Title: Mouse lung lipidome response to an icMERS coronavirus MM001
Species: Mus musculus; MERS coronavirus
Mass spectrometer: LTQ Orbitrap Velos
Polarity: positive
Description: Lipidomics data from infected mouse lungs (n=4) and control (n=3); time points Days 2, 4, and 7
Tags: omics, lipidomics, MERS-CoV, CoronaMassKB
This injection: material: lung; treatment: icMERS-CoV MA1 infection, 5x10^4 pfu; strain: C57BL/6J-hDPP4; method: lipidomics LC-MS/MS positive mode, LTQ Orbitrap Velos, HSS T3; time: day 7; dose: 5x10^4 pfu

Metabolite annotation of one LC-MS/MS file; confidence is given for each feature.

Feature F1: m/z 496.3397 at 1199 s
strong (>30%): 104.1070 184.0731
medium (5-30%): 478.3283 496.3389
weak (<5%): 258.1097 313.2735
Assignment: Lipid: LPC 16:0 (C24H50NO7P, [M+H]+). Branching and the place of the chain on the backbone are not determined.
Peak assignments: 496.3389 = C24H51NO7P+ (precursor); 478.3283 = C24H49NO6P+ (H2O lost); 184.0731 = C5H15NO4P+; 104.1070 = C5H14NO+

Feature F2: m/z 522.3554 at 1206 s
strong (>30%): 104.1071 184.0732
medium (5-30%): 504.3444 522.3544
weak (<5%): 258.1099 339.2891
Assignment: LPC 18:1, C26H52NO7P, [M+H]+; lysophosphatidylcholine by its class-specific fragments.
Peak assignments: 522.3544 = C26H53NO7P+ (precursor); 504.3444 = C26H51NO6P+ (H2O lost); 184.0732 = C5H15NO4P+; 104.1071 = C5H14NO+

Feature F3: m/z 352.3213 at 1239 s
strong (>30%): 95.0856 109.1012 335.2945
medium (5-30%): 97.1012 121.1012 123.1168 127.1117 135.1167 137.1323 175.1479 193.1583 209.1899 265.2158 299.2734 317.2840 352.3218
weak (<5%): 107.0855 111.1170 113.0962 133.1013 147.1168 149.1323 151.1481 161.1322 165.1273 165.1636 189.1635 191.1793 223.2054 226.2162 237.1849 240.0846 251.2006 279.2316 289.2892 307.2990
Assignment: Composition C22H42NO2+; not identified further. (p = 0.99).
Peak assignments: 352.3218 = C22H42NO2+ (precursor); 335.2945 = C22H39O2+ (NH3 lost); 317.2840 = C22H37O+ (H2O + NH3 lost); 307.2990 = C21H39O+ (CH3NO lost); 299.2734 = C22H35+ (2 H2O + NH3 lost); 289.2892 = C21H37+ (CH5NO2 lost); 265.2158 = C17H29O2+ (C5H13N lost); 209.1899 = C14H25O+; 193.1583 = C13H21O+; 175.1479 = C13H19+; 151.1481 = C11H19+; 137.1323 = C10H17+; 135.1167 = C10H15+; 127.1117 = C8H15O+; 123.1168 = C9H15+; 121.1012 = C9H13+; 109.1012 = C8H13+; 97.1012 = C7H13+; 95.0856 = C7H11+

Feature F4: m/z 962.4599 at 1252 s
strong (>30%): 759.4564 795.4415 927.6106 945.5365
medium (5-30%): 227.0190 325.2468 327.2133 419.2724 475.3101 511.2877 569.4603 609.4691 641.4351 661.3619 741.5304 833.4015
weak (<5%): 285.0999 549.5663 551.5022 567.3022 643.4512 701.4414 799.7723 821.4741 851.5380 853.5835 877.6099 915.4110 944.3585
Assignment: Not annotated.

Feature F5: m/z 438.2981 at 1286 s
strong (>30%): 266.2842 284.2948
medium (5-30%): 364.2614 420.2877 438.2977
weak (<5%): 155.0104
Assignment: LPE O-16:1, C21H44NO6P, [M+H]+ (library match).
Peak assignments: 438.2977 = C21H45NO6P+ (precursor); 420.2877 = C21H43NO5P+ (H2O lost); 364.2614 = C18H39NO4P+ (C3H6O2 lost); 284.2948 = C18H38NO+; 266.2842 = C18H36N+; 155.0104 = C3H8O5P+

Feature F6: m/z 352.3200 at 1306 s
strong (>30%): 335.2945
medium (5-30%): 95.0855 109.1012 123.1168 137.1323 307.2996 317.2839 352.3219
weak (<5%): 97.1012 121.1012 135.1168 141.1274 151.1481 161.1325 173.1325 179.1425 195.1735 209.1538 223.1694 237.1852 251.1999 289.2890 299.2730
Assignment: Composition C22H42NO2+; not identified further. (p = 0.99).
Peak assignments: 352.3219 = C22H42NO2+ (precursor); 335.2945 = C22H39O2+ (NH3 lost); 317.2839 = C22H37O+ (H2O + NH3 lost); 307.2996 = C21H39O+ (CH3NO lost); 299.2730 = C22H35+ (2 H2O + NH3 lost); 137.1323 = C10H17+; 123.1168 = C9H15+; 109.1012 = C8H13+; 95.0855 = C7H11+

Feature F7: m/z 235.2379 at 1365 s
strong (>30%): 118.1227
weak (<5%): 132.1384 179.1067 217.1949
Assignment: Composition C12H31N2O2+; not identified further. (p = 0.97).
Peak assignments: 132.1384 = C7H18NO+; 118.1227 = C6H16NO+

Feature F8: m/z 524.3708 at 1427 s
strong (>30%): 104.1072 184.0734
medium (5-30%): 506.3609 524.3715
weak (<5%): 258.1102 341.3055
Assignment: Lipid: LPC 18:0 (C26H54NO7P, [M+H]+). Branching and the place of the chain on the backbone are not determined.
Peak assignments: 524.3715 = C26H55NO7P+ (precursor); 506.3609 = C26H53NO6P+ (H2O lost); 184.0734 = C5H15NO4P+; 104.1072 = C5H14NO+

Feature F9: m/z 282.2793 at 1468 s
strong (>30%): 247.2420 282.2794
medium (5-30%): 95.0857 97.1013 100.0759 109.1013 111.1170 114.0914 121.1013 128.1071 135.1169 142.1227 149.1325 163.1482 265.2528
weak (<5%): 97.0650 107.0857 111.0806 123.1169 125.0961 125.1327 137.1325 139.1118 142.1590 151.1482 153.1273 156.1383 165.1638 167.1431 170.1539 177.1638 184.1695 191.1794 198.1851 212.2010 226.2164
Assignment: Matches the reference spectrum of FA 18:1 amide: C18H35NO, ion [M+H]+.
Peak assignments: 282.2794 = C18H36NO+ (precursor); 265.2528 = C18H33O+ (NH3 lost); 247.2420 = C18H31+ (H2O + NH3 lost); 226.2164 = C14H28NO+ (C4H8 lost); 212.2010 = C13H26NO+ (C5H10 lost); 198.1851 = C12H24NO+ (C6H12 lost); 184.1695 = C11H22NO+ (C7H14 lost); 170.1539 = C10H20NO+; 167.1431 = C11H19O+; 165.1638 = C12H21+; 156.1383 = C9H18NO+; 153.1273 = C10H17O+; 151.1482 = C11H19+; 149.1325 = C11H17+; 142.1227 = C8H16NO+; 139.1118 = C9H15O+; 137.1325 = C10H17+; 135.1169 = C10H15+; 128.1071 = C7H14NO+; 125.1327 = C9H17+; 125.0961 = C8H13O+; 123.1169 = C9H15+; 121.1013 = C9H13+; 114.0914 = C6H12NO+; 111.1170 = C8H15+; 111.0806 = C7H11O+; 109.1013 = C8H13+; 107.0857 = C8H11+; 100.0759 = C5H10NO+; 97.1013 = C7H13+; 97.0650 = C6H9O+; 95.0857 = C7H11+

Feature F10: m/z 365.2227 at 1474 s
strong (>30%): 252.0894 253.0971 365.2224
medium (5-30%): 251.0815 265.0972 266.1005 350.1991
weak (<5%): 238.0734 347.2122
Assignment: Likely formula C23H28N2O2 ([M+H]+, ion C23H29N2O2+). (p = 1.00).
Peak assignments: 365.2224 = C23H29N2O2+ (precursor); 350.1991 = C22H26N2O2+•; 265.0972 = C16H13N2O2+; 253.0971 = C15H13N2O2+; 252.0894 = C15H12N2O2+•; 251.0815 = C15H11N2O2+
Ranked candidates for C23H28N2O2 [M+H]+: 1-(methylamino)-4-(octylamino)anthracene-9,10-dione, CCCCCCCCNc1ccc(NC)c2c1C(=O)c1ccccc1C2=O (0.48); 1-(2-ethylhexylamino)-4-(methylamino)anthracene-9,10-dione, CCCCC(CC)CNc1ccc(NC)c2c1C(=O)c1ccccc1C2=O (0.03); none of these (0.49)

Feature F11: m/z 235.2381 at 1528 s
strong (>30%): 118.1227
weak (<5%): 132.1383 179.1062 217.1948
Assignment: Composition C12H31N2O2+; not identified further. (p = 0.97).
Peak assignments: 132.1383 = C7H18NO+; 118.1227 = C6H16NO+

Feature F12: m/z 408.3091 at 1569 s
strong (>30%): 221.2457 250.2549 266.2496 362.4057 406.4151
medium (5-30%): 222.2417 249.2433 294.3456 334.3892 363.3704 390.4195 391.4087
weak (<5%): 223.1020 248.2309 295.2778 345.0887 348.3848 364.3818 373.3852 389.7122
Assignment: Unknown.

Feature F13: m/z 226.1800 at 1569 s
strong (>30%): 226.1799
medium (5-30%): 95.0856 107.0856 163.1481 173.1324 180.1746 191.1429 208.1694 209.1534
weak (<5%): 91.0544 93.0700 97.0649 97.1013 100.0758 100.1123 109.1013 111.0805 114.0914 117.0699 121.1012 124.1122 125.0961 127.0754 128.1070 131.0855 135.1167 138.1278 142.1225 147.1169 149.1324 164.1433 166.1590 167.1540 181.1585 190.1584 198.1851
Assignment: Composition C13H24NO2+; not identified further. (p = 1.00).
Peak assignments: 226.1799 = C13H24NO2+ (precursor); 209.1534 = C13H21O2+ (NH3 lost); 208.1694 = C13H22NO+ (H2O lost); 198.1851 = C12H24NO+ (CO lost); 191.1429 = C13H19O+ (H2O + NH3 lost); 181.1585 = C12H21O+ (CH3NO lost); 180.1746 = C12H22N+ (CH2O2 lost); 173.1324 = C13H17+ (2 H2O + NH3 lost); 166.1590 = C11H20N+ (C2H4O2 lost); 163.1481 = C12H19+ (CH5NO2 lost); 149.1324 = C11H17+ (C2H7NO2 lost); 147.1169 = C11H15+ (C2H9NO2 lost); 135.1167 = C10H15+ (C3H9NO2 lost); 131.0855 = C10H11+ (C3H13NO2 lost); 125.0961 = C8H13O+; 121.1012 = C9H13+; 114.0914 = C6H12NO+; 111.0805 = C7H11O+; 109.1013 = C8H13+; 107.0856 = C8H11+; 97.0649 = C6H9O+; 95.0856 = C7H11+; 93.0700 = C7H9+

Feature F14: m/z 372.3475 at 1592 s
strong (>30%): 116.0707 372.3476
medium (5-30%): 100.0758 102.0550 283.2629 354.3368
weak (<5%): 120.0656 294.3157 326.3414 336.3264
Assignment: Likely formula C22H45NO3 ([M+H]+, ion C22H46NO3+). (p = 0.92).
Peak assignments: 372.3476 = C22H46NO3+ (precursor); 354.3368 = C22H44NO2+ (H2O lost); 336.3264 = C22H42NO+ (2 H2O lost); 283.2629 = C18H35O2+ (C4H11NO lost); 116.0707 = C5H10NO2+; 102.0550 = C4H8NO2+; 100.0758 = C5H10NO+
Ranked candidates for C22H45NO3 [M+H]+: CCCCCCCCCCCCCCCCCCNC(C(=O)O)C(C)O (0.35); CCCCCCCCCCCCCCCCCC[N+](C)([O-])CCC(=O)O (in silico) (0.03); none of these (0.62)

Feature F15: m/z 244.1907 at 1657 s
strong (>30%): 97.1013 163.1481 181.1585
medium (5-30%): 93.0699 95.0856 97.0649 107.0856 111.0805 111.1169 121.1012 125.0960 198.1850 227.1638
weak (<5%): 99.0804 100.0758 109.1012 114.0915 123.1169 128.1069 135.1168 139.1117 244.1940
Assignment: Composition C13H26NO3+; not identified further. (p = 1.00).
Peak assignments: 227.1638 = C13H23O3+ (NH3 lost); 198.1850 = C12H24NO+ (CH2O2 lost); 181.1585 = C12H21O+ (CH5NO2 lost); 163.1481 = C12H19+ (CH7NO3 lost); 125.0960 = C8H13O+; 123.1169 = C9H15+; 121.1012 = C9H13+; 111.1169 = C8H15+; 111.0805 = C7H11O+; 109.1012 = C8H13+; 107.0856 = C8H11+; 97.1013 = C7H13+; 97.0649 = C6H9O+; 95.0856 = C7H11+; 93.0699 = C7H9+

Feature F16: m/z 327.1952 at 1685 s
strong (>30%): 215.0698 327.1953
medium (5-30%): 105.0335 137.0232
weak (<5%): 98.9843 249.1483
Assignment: Octabenzone, CCCCCCCCOc1ccc(C(=O)c2ccccc2)c(O)c1; C21H26O3, [M+H]+. No standard was run. (p = 0.94).
Peak assignments: 327.1953 = C21H27O3+ (precursor); 249.1483 = C15H21O3+ (C6H6 lost); 215.0698 = C13H11O3+ (piece *Oc1ccc(C(=O)c2ccccc2)c(O)c1); 137.0232 = C7H5O3+; 105.0335 = C7H5O+ benzoyl
Ranked candidates for C21H26O3 [M+H]+: Octabenzone, CCCCCCCCOc1ccc(C(=O)c2ccccc2)c(O)c1 (0.94); none of these (0.06)

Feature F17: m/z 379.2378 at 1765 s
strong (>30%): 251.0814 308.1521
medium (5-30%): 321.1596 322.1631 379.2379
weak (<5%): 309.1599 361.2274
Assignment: Likely formula C24H30N2O2 ([M+H]+, ion C24H31N2O2+). (p = 1.00).
Peak assignments: 379.2379 = C24H31N2O2+ (precursor); 321.1596 = C20H21N2O2+ (C4H10 lost); 309.1599 = C19H21N2O2+ (C5H10 lost); 308.1521 = C19H20N2O2+•; 251.0814 = C15H11N2O2+
Ranked candidates for C24H30N2O2 [M+H]+: 1,4-bis(pentylamino)anthracene-9,10-dione, CCCCCNc1ccc(NCCCCC)c2c1C(=O)c1ccccc1C2=O (0.48); 1,4-bis(3-methylbutylamino)anthracene-9,10-dione, CC(C)CCNc1ccc(NCCC(C)C)c2c1C(=O)c1ccccc1C2=O (0.05); 1,4-bis(2-methylbutylamino)anthracene-9,10-dione, CCC(C)CNc1ccc(NCC(C)CC)c2c1C(=O)c1ccccc1C2=O (0.04); 1,5-bis(pentylamino)anthracene-9,10-dione, CCCCCNc1cccc2c1C(=O)c1cccc(NCCCCC)c1C2=O (0.03); none of these (0.40)

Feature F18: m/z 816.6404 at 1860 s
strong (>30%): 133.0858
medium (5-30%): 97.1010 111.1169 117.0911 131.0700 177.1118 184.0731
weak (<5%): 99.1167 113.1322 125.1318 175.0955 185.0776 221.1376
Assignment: Likely formula C42H86O13 ([M+NH4]+, ion C42H90NO13+). (p = 0.92).
Peak assignments: 184.0731 = C9H12O4+•; 177.1118 = C8H17O4+; 175.0955 = C8H15O4+; 133.0858 = C6H13O3+; 131.0700 = C6H11O3+; 117.0911 = C6H13O2+; 111.1169 = C8H15+; 97.1010 = C7H13+
Ranked candidates for C42H86O13 [M+NH4]+: CCCCCCCCCCCCCCCCCCOCCOCCOCCOCCOCCOCCOCCOCCOCCOCCOCCOCCO (0.49); none of these (0.51)
